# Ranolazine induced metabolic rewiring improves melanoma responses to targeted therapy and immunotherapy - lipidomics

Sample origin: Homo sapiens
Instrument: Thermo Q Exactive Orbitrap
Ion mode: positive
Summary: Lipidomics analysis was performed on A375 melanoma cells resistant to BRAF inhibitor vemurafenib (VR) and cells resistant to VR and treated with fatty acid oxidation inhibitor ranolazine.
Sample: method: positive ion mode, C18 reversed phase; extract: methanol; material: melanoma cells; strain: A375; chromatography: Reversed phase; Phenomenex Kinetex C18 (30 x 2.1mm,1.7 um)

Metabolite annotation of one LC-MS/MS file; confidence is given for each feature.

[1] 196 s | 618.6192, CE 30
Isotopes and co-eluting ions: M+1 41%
(58.993,4) / (59.061,5) / (81.071,7) = C6H9+ / (88.113,10) = C5H14N+ / (92.102,9) / (95.086,5) = C7H11+ / (119.156,5) / (250.253,48) = C17H32N+ / (252.269,12) = C17H34N+ / (264.269,100) = C18H34N+ / (268.264,6) = C17H34NO+ / (282.279,15)
Result: ceramide; Cer 41:1;O2; C41H81NO3; [M+H-H2O]+.

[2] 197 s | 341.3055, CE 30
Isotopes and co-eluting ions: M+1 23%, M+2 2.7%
(55.055,5) = C4H7+ / (57.034,20) = C3H5O+ / (57.071,74) = C4H9+ / (67.055,11) = C5H7+ / (69.071,13) = C5H9+ / (71.086,65) = C5H11+ / (81.071,20) = C6H9+ / (83.086,16) = C6H11+ / (85.102,44) = C6H13+ / (89.060,4) / (95.086,32) = C7H11+ / (97.065,2) / (97.102,17) = C7H13+ / (99.117,4) = C7H15+ / (103.076,5) = C5H11O2+ / (109.102,19) = C8H13+ / (111.117,6) = C8H15+ / (123.117,8) = C9H15+ / (137.133,3) = C10H17+ / (267.268,3) / (285.279,8) / (341.305,100) = precursor
Result: Composition C21H41O3+; not identified further. Class: Glycerolipids. May be an in-source fragment.

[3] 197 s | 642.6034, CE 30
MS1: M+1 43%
(57.035,3) / (57.071,30) = C4H9+ / (67.055,6) = C5H7+ / (69.071,7) = C5H9+ / (71.086,30) = C5H11+ / (81.071,15) = C6H9+ / (83.086,12) = C6H11+ / (85.102,24) = C6H13+ / (95.086,22) = C7H11+ / (97.102,13) = C7H13+ / (109.102,13) = C8H13+ / (111.117,6) = C8H15+ / (123.117,7) = C9H15+ / (137.133,3) / (267.268,6) = C18H35O+ / (285.279,5) = C18H37O2+ / (341.305,100) = C21H41O3+ / (607.567,59) = C39H75O4+
Result: diacylglycerol; DG 18:0_18:0; C39H76O5; [M+NH4]+.

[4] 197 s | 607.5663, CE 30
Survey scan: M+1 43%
(55.055,10) = C4H7+ / (57.071,100) = C4H9+ / (67.055,24) = C5H7+ / (69.071,20) = C5H9+ / (71.086,100) = C5H11+ / (81.071,49) = C6H9+ / (83.086,34) = C6H11+ / (85.102,70) = C6H13+ / (95.086,73) = C7H11+ / (97.102,39) = C7H13+ / (99.117,7) = C7H15+ / (109.102,46) = C8H13+ / (111.117,18) = C8H15+ / (123.117,23) = C9H15+ / (125.133,4) = C9H17+ / (137.133,8) = C10H17+ / (151.148,4) / (267.268,14) / (607.567,77) = precursor
Result: Composition C39H75O4+; not identified further. Class: Glycerolipids.

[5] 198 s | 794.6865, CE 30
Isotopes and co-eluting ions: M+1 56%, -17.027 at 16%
(70.897,4) / (86.097,9) = C5H12N+ / (109.102,4) = C8H13+ / (132.139,56) = C7H18NO+ / (184.074,27) = C9H12O4+• / (238.743,4) / (252.268,10) / (264.269,100) = C18H34N+ / (282.279,7) / (542.468,5) / (679.014,5)
Result: Likely formula C48H93NO8 ([M+H-H2O]+, ion C48H92NO7+).

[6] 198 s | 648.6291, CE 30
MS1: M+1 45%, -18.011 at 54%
(81.070,3) / (92.102,3) / (250.253,4) = C17H32N+ / (252.268,11) / (262.253,37) = C18H32N+ / (264.269,100) = C18H34N+ / (282.279,13) = C18H36NO+
Result: Cer 42:2;O2, C42H81NO3, [M+H]+; ceramide by its class-specific fragments.

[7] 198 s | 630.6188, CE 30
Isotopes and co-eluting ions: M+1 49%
(81.071,3) / (82.066,4) / (92.105,3) / (95.087,3) / (250.253,3) / (252.269,10) = C17H34N+ / (262.253,35) = C18H32N+ / (264.269,100) = C18H34N+ / (280.264,4) / (282.278,10)
Result: Fragments are those of a ceramide. Mass fits Cer 42:2;O2, C42H81NO3, as [M+H-H2O]+. Sum composition; the individual chains are not resolved.

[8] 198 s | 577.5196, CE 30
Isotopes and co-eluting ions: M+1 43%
(55.055,24) = C4H7+ / (57.071,80) = C4H9+ / (67.055,44) = C5H7+ / (69.071,60) = C5H9+ / (71.086,68) = C5H11+ / (81.071,74) = C6H9+ / (83.086,65) = C6H11+ / (85.102,50) = C6H13+ / (92.102,10) / (93.071,16) = C7H9+ / (95.086,100) = C7H11+ / (97.102,47) = C7H13+ / (107.086,11) = C8H11+ / (109.102,59) = C8H13+ / (111.117,20) = C8H15+ / (121.102,31) = C9H13+ / (123.117,23) = C9H15+ / (135.117,27) = C10H15+ / (137.133,10) = C10H17+ / (239.237,12) = C16H31O+ / (265.253,17) / (577.519,91) = precursor
Result: Composition C37H69O4+; not identified further.

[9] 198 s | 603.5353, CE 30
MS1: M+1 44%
(55.055,37) = C4H7+ / (57.071,25) = C4H9+ / (67.055,58) = C5H7+ / (69.071,86) = C5H9+ / (71.086,13) = C5H11+ / (79.055,15) = C6H7+ / (81.071,81) = C6H9+ / (83.086,77) = C6H11+ / (85.102,14) = C6H13+ / (92.103,17) / (93.070,23) = C7H9+ / (95.086,100) = C7H11+ / (97.102,60) = C7H13+ / (107.086,21) = C8H11+ / (109.102,56) = C8H13+ / (111.117,22) = C8H15+ / (121.102,47) = C9H13+ / (123.117,19) = C9H15+ / (135.117,42) = C10H15+ / (149.133,22) = C11H17+ / (265.253,30) = C18H33O+ / (603.535,76) = precursor
Result: Composition C39H71O4+; not identified further.

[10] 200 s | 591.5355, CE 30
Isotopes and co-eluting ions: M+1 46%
(55.055,32) = C4H7+ / (57.071,62) = C4H9+ / (59.061,40) / (67.055,44) = C5H7+ / (69.071,71) = C5H9+ / (71.086,62) = C5H11+ / (81.071,60) = C6H9+ / (83.086,65) = C6H11+ / (85.102,32) = C6H13+ / (92.101,41) / (95.086,100) = C7H11+ / (97.102,48) = C7H13+ / (109.102,70) = C8H13+ / (121.101,30) = C9H13+ / (123.118,27) = C9H15+ / (135.117,30) = C10H15+ / (166.846,19) / (265.253,24) = C18H33O+ / (372.065,21) / (591.537,86) = precursor
Result: Composition C38H71O4+; not identified further. Class: Glycerolipids.

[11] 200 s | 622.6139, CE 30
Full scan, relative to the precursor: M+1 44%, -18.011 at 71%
(59.061,9) / (88.112,11) = C5H14N+ / (92.099,10) / (92.105,28) / (95.069,7) / (99.959,7) / (151.029,7) / (151.047,8) / (236.238,15) = C16H30N+ / (252.270,10) = C17H34N+ / (264.269,100) = C18H34N+ / (282.280,17) = C18H36NO+ / (543.928,9) / (611.908,8)
Result: [M+H]+ of Cer 18:1;O2/22:0, C40H79NO3 (rule-based lipid annotation).

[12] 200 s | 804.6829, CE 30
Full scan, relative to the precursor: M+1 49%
(86.097,10) = C5H12N+ / (88.113,6) = C5H14N+ / (91.045,5) / (102.128,5) = C6H16N+ / (106.053,5) / (142.990,5) = C5H4O3P+ / (184.074,100) = C5H15NO4P+ / (282.876,5) / (326.208,5) / (372.332,5) / (613.746,5)
Result: ether phosphatidylcholine; PC O-38:0; C46H94NO7P; [M+H]+.

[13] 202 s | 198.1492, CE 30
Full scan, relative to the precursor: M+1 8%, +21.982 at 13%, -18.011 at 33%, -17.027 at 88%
(92.101,7) / (92.106,6) / (98.097,6) = C6H12N+ / (101.060,13) = C5H9O2+ / (119.089,6) / (121.101,12) = C9H13+ / (123.081,100) = C8H11O+ / (138.129,6) = C9H16N+ / (141.091,12) = C8H13O2+ / (181.123,35) = C11H17O2+ / (198.149,43) = precursor
Result: Composition C11H20NO2+; not identified further.

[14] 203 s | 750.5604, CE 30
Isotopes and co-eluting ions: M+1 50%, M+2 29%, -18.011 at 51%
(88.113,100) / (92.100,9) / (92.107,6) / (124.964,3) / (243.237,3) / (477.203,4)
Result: No confident match or formula.

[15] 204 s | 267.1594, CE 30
(67.055,41) = C5H7+ / (83.087,50) = C6H11+ / (92.103,97) / (98.985,68) / (107.086,42) = C8H11+ / (109.043,42) / (109.066,72) = C7H9O+ / (109.102,67) = C8H13+ / (121.102,45) = C9H13+ / (123.081,100) = C8H11O+ / (169.086,65) = C9H13O3+
Result: Composition C15H23O4+; not identified further.

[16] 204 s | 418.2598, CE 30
(59.061,11) / (88.113,39) / (92.102,85) / (135.081,43) = C9H11O+ / (191.107,100) = C12H15O2+ / (209.118,40) = C12H17O3+ / (263.261,12) / (323.839,14)
Result: Composition C24H36NO5+; not identified further. Class: Benzene and substituted derivatives.

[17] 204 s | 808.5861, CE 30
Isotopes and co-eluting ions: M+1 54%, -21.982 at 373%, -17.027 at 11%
(75.976,8) / (86.097,18) = C5H12N+ / (92.104,26) / (152.190,10) / (175.864,10) / (184.074,100) / (253.968,11) / (357.726,10) / (410.312,11)
Result: Composition C44H84NNaO8P+; not identified further. This ion alone may not settle the call.

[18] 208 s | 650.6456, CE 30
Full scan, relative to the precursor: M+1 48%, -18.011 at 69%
(59.061,6) / (73.972,5) / (88.113,7) = C5H14N+ / (92.104,37) / (203.180,5) = C15H23+ / (248.289,5) / (252.268,11) / (264.269,100) = C18H34N+ / (282.280,9) = C18H36NO+ / (536.432,5) / (585.826,5)
Result: Head-group and chain ions give ceramide: Cer 18:1;O2/24:0, C42H83NO3, [M+H]+. Double-bond positions are not determined.

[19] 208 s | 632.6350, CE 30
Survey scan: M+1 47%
(92.105,23) / (110.066,7) / (211.219,6) / (252.268,12) / (264.269,100) = C18H34N+ / (279.234,7) = C18H31O2+ / (282.278,8)
Result: [M+H-H2O]+ of Cer 18:1;O2/24:0, C42H83NO3 (rule-based lipid annotation).

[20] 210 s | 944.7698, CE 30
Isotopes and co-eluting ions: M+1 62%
(67.055,79) = C5H7+ / (69.071,36) = C5H9+ / (79.055,57) = C6H7+ / (81.071,100) = C6H9+ / (83.086,33) = C6H11+ / (91.055,79) = C7H7+ / (92.103,40) / (93.071,85) = C7H9+ / (95.086,97) = C7H11+ / (97.102,26) = C7H13+ / (105.070,70) = C8H9+ / (107.086,42) = C8H11+ / (109.102,52) = C8H13+ / (117.070,50) = C9H9+ / (119.086,79) = C9H11+ / (121.101,71) = C9H13+ / (131.086,58) = C10H11+ / (133.101,42) = C10H13+ / (145.101,40) = C11H13+ / (201.164,31) = C15H21+ / (203.180,32) = C15H23+ / (623.503,33)
Result: Likely formula C61H98O6 ([M+NH4]+, ion C61H102NO6+).

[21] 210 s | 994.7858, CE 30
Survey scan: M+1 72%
(69.071,25) = C5H9+ / (79.055,59) = C6H7+ / (81.071,79) = C6H9+ / (83.086,32) = C6H11+ / (91.055,100) = C7H7+ / (92.106,42) / (93.070,75) = C7H9+ / (95.086,73) = C7H11+ / (105.070,60) = C8H9+ / (107.086,48) = C8H11+ / (109.102,42) = C8H13+ / (117.070,38) = C9H9+ / (119.086,64) = C9H11+ / (121.102,53) = C9H13+ / (131.086,54) = C10H11+ / (133.101,58) = C10H13+ / (143.085,32) = C11H11+ / (145.101,42) = C11H13+ / (147.117,25) = C11H15+ / (171.118,26) = C13H15+ / (173.133,27) = C13H17+ / (649.516,57)
Result: Best ion formula, uncertain: C65H104NO6+.

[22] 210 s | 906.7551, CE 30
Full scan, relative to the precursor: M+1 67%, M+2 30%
(67.055,37) = C5H7+ / (69.071,48) = C5H9+ / (81.071,62) = C6H9+ / (83.086,32) = C6H11+ / (88.113,30) / (92.100,55) / (92.105,61) / (95.086,100) = C7H11+ / (109.102,65) = C8H13+ / (119.086,50) = C9H11+ / (121.101,41) = C9H13+ / (135.117,39) = C10H15+ / (296.161,32) / (497.102,30) / (561.489,57) = C36H65O4+ / (609.486,30) / (890.815,33)
Result: Composition C58H100NO6+; not identified further.

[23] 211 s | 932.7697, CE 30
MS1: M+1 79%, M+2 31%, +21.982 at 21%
(67.055,30) = C5H7+ / (69.071,45) = C5H9+ / (79.055,20) = C6H7+ / (81.071,100) = C6H9+ / (83.086,26) = C6H11+ / (88.113,33) / (93.071,61) = C7H9+ / (95.086,67) = C7H11+ / (105.071,32) = C8H9+ / (107.086,40) = C8H11+ / (109.102,22) = C8H13+ / (117.071,24) = C9H9+ / (119.086,53) = C9H11+ / (121.101,30) = C9H13+ / (123.117,25) = C9H15+ / (131.086,39) = C10H11+ / (530.093,24) / (533.287,25) / (587.500,46) / (888.859,27)
Result: Composition C60H102NO6+; not identified further.

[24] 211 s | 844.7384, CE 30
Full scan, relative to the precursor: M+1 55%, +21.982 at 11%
(67.055,57) = C5H7+ / (69.071,38) = C5H9+ / (71.086,54) = C5H11+ / (79.055,24) = C6H7+ / (81.071,100) = C6H9+ / (83.086,33) = C6H11+ / (85.102,33) = C6H13+ / (92.100,29) / (93.071,33) = C7H9+ / (95.086,97) = C7H11+ / (97.102,45) = C7H13+ / (107.086,25) = C8H11+ / (109.102,48) = C8H13+ / (121.101,40) = C9H13+ / (123.117,32) = C9H15+ / (135.117,33) = C10H15+ / (149.132,22) = C11H17+ / (285.243,22) = C17H33O3+ / (523.475,64) = C33H63O4+ / (547.473,53) = C35H63O4+ / (573.490,58) = C37H65O4+ / (599.502,23)
Result: Level 3: TG 50:4 | C53H94O6 | [M+NH4]+.

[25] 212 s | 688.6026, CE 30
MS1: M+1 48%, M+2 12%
(57.071,7) = C4H9+ / (71.086,9) = C5H11+ / (81.071,16) = C6H9+ / (83.086,11) = C6H11+ / (95.086,20) = C7H11+ / (97.102,13) = C7H13+ / (109.102,28) = C8H13+ / (111.117,7) = C8H15+ / (121.102,13) = C9H13+ / (123.117,10) = C9H15+ / (135.117,28) = C10H15+ / (147.117,41) = C11H15+ / (149.133,16) = C11H17+ / (161.133,39) = C12H17+ / (175.148,19) = C13H19+ / (189.164,10) = C14H21+ / (203.180,8) = C15H23+ / (215.180,10) = C16H23+ / (233.226,8) / (243.211,12) / (259.243,8) = C19H31+ / (369.352,100)
Result: Composition C45H79NNaO2+; not identified further. This ion alone may not settle the call.
